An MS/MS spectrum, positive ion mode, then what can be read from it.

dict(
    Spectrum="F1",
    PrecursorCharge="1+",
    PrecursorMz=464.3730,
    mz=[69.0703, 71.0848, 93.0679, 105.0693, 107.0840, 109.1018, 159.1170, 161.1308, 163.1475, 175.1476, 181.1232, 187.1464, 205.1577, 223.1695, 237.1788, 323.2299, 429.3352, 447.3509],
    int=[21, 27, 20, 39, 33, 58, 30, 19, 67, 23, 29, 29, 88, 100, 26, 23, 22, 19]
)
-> The ion is C28H50NO4+.
Annotated peaks: m/z 429.3352 C28H45O3+ (loss of H2O + NH3); m/z 223.1695 C14H23O2+; m/z 205.1577 C14H21O+; m/z 187.1464 C14H19+; m/z 175.1476 C13H19+; m/z 163.1475 C12H19+; m/z 159.1170 C12H15+; m/z 109.1018 C8H13+; m/z 105.0693 C8H9+; m/z 71.0848 C5H11+; m/z 69.0703 C5H9+

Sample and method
Organism or sample type: Homo sapiens
MS platform: 6545 Q-TOF LC/MS
Study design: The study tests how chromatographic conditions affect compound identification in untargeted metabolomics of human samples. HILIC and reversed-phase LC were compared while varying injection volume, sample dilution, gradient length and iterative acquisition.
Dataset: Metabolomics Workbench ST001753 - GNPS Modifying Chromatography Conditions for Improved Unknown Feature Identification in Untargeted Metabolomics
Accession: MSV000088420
